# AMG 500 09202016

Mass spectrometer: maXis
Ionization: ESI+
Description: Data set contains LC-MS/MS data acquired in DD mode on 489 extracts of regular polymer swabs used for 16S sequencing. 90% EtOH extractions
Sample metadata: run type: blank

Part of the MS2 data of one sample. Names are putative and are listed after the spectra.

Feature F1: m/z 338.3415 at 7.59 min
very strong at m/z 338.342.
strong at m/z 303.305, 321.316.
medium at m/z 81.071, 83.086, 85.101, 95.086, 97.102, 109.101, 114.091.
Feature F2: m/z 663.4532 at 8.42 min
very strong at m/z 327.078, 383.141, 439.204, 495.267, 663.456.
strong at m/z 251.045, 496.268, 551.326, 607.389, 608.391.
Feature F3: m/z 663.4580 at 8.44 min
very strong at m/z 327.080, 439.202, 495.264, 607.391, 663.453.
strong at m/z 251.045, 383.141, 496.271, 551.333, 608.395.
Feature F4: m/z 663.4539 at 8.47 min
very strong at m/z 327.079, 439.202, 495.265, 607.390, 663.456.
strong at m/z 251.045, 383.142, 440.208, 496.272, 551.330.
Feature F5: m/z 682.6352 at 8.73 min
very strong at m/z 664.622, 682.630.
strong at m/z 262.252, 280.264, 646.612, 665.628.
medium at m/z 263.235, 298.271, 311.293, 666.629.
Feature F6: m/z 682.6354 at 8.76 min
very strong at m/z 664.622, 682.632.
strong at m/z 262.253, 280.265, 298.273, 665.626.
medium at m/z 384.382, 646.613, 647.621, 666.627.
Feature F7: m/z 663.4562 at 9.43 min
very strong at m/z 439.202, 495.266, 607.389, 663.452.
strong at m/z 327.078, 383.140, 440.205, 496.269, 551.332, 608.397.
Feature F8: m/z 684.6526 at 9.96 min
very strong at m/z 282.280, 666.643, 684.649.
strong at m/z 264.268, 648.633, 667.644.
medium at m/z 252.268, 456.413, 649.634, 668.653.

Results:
F1 (338.3415): C22H44NO+; most likely C22H43NO as [M+H]+. No structure assigned.
Assigned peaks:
- 83.086 C6H11+
- 85.101 C6H13+
- 95.086 C7H11+
- 97.102 C7H13+
- 109.101 C8H13+
- 114.091 C6H12NO+
- 303.305 C22H39+ (loss of H2O + NH3)
- 321.316 C22H41O+ (loss of NH3)
- 338.342 C22H44NO+ (precursor)
F2 (663.4532): Formula C42H63O4P, ion [M+H]+. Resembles Tris(2,4-di-tert-butylphenyl)phosphate (CC(C)(C)c1ccc(OP(=O)(Oc2ccc(C(C)(C)C)cc2C(C)(C)C)Oc2ccc(C(C)(C)C)cc2C(C)(C)C)c(C(C)(C)C)c1) but not peak for peak; possibly an isomer.
Assigned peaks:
- 383.141 C22H24O4P+
- 439.204 C26H32O4P+
- 495.267 C30H40O4P+
- 551.326 C34H48O4P+
- 607.389 C38H56O4P+ (loss of C4H8)
- 663.456 C42H64O4P+ (precursor)
F3 (663.4580): Formula C42H63O4P, ion [M+H]+. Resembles Tris(2,4-di-tert-butylphenyl)phosphate (CC(C)(C)c1ccc(OP(=O)(Oc2ccc(C(C)(C)C)cc2C(C)(C)C)Oc2ccc(C(C)(C)C)cc2C(C)(C)C)c(C(C)(C)C)c1) but not peak for peak; possibly an isomer.
Assigned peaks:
- 383.141 C22H24O4P+
- 439.202 C26H32O4P+
- 495.264 C30H40O4P+
- 496.271 C30H41O4P+•
- 607.391 C38H56O4P+ (loss of C4H8)
- 663.453 C42H64O4P+ (precursor)
F4 (663.4539): C42H63O4P, [M+H]+: Tris(2,4-di-tert-butylphenyl)phosphate or an isomer (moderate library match). CC(C)(C)c1ccc(OP(=O)(Oc2ccc(C(C)(C)C)cc2C(C)(C)C)Oc2ccc(C(C)(C)C)cc2C(C)(C)C)c(C(C)(C)C)c1.
Assigned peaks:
- 383.142 C22H24O4P+
- 439.202 C26H32O4P+
- 495.265 C30H40O4P+
- 496.272 C30H41O4P+•
- 551.330 C34H48O4P+
- 607.390 C38H56O4P+ (loss of C4H8)
- 663.456 C42H64O4P+ (precursor)
F5 (682.6352): C42H84NO5+; most likely C42H83NO5 as [M+H]+. No structure assigned.
Assigned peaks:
- 262.252 C18H32N+
- 280.264 C18H34NO+
- 311.293 C20H39O2+
- 646.612 C42H80NO3+ (loss of 2 H2O)
- 664.622 C42H82NO4+ (loss of H2O)
- 682.630 C42H84NO5+ (precursor)
F6 (682.6354): C42H84NO5+; most likely C42H83NO5 as [M+H]+. No structure assigned.
Assigned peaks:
- 262.253 C18H32N+
- 280.265 C18H34NO+
- 298.273 C18H36NO2+
- 384.382 C24H50NO2+
- 646.613 C42H80NO3+ (loss of 2 H2O)
- 664.622 C42H82NO4+ (loss of H2O)
- 682.632 C42H84NO5+ (precursor)
F7 (663.4562): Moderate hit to Tris(2,4-di-tert-butylphenyl)phosphate, CC(C)(C)c1ccc(OP(=O)(Oc2ccc(C(C)(C)C)cc2C(C)(C)C)Oc2ccc(C(C)(C)C)cc2C(C)(C)C)c(C(C)(C)C)c1; C42H63O4P as [M+H]+. The formula is firmer than the structure.
Assigned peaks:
- 383.140 C22H24O4P+
- 439.202 C26H32O4P+
- 495.266 C30H40O4P+
- 607.389 C38H56O4P+ (loss of C4H8)
- 608.397 C38H57O4P+•
- 663.452 C42H64O4P+ (precursor)
F8 (684.6526): The ion is C42H86NO5+.
Assigned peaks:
- 252.268 C17H34N+
- 264.268 C18H34N+
- 282.280 C18H36NO+
- 666.643 C42H84NO4+ (loss of H2O)
- 684.649 C42H86NO5+ (precursor)
